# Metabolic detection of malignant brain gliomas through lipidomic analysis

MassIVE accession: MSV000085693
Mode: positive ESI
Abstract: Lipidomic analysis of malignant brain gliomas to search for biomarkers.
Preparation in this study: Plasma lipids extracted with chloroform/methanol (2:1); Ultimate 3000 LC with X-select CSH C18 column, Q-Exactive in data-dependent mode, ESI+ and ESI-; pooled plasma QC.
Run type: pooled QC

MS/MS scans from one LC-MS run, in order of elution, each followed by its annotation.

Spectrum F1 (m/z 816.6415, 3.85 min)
High (> 50 %): m/z 89.060	184.073 [C5H15NO4P+]
Mid (15–50 %): m/z 57.071 [C4H9+]	71.086 [C5H11+]	86.097 [C5H12N+]	133.086	816.652 [C46H91NO8P+ (precursor)]
Low (≤ 15 %): m/z 59.061	73.066 [C4H9O+]	85.102 [C6H13+]	87.045 [C4H7O2+]	117.091 [C6H13O2+]	125.000 [C2H6O4P+]	177.112	185.077	219.174 [C15H23O+]	341.341 [C22H45O2+]	799.618 [C46H88O8P+]
Annotation: Level 3: PC 38:1 | C46H90NO8P | [M+H]+. Sum composition; the individual chains are not resolved.

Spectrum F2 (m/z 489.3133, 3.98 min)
High (> 50 %): m/z 265.062 [C13H14O4P+]	321.125 [C17H22O4P+]	377.188 [C21H30O4P+]	433.250 [C25H38O4P+]
Mid (15–50 %): m/z 57.071 [C4H9+]	327.253	489.312 [C29H46O4P+ (precursor)]
Low (≤ 15 %): m/z 59.061	74.097	88.113	127.112 [C8H15O+]	147.117	189.031 [C7H10O4P+]	266.064	322.129	328.256	378.192	434.254
Annotation: Likely formula C29H45O4P ([M+H]+, ion C29H46O4P+). Class: Organic phosphoric acids and derivatives. Confidence 0.95.
Candidates for C29H45O4P [M+H]+, with the chance of each: bis(2,4-ditert-butylphenyl) methyl phosphate, COP(=O)(Oc1ccc(C(C)(C)C)cc1C(C)(C)C)Oc1ccc(C(C)(C)C)cc1C(C)(C)C (0.30); Cc1cc(C(C)(C)C)c(OP(=O)(O)Oc2ccc(C(C)(C)C)cc2C(C)(C)C)c(C(C)(C)C)c1 (in silico) (0.08); other (0.62)

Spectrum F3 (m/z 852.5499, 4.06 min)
High (> 50 %): m/z 184.073 [C5H15NO4P+]
Mid (15–50 %): m/z 86.097 [C5H12N+]
Low (≤ 15 %): m/z 60.082	71.074	104.107	125.000 [C2H6O4P+]	185.077	852.549 [C50H79NO8P+ (precursor)]
Annotation: Fragments are those of a phosphatidylcholine. Mass fits PC 42:11, C50H78NO8P, as [M+H]+. Sum composition; the individual chains are not resolved.

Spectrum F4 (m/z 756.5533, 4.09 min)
High (> 50 %): m/z 184.073 [C5H15NO4P+]
Mid (15–50 %): m/z 86.097 [C5H12N+]
Low (≤ 15 %): m/z 59.050	59.061	60.082	71.073	98.984	104.107	125.000 [C2H6O4P+]	185.077	756.553 [C42H79NO8P+ (precursor)]
Annotation: phosphatidylcholine; PC 34:3; C42H78NO8P; [M+H]+. Only the total of carbons and double bonds is known.

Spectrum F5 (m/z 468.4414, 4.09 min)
High (> 50 %): m/z 468.441 [C29H58NO3+ (precursor)]
Mid (15–50 %): m/z 62.061 [C2H8NO+]	102.092 [C5H12NO+]	311.294 [C20H39O2+]	368.352 [C23H46NO2+]
Low (≤ 15 %): m/z 57.071 [C4H9+]	59.061	67.055 [C5H7+]	71.086 [C5H11+]	81.071 [C6H9+]	83.086 [C6H11+]	84.081 [C5H10N+]	85.065 [C5H9O+]	85.102 [C6H13+]	123.117 [C9H15+]	312.298	328.321 [C20H42NO2+]	369.357
Annotation: Likely formula C29H57NO3 ([M+H]+, ion C29H58NO3+). Confidence 0.94.
Candidates for C29H57NO3 [M+H]+, with the chance of each: CCCCCCCCCCCCCCCCCC(=O)OCCN1C(C)(C)CC(O)CC1(C)C (0.49); other (0.51)
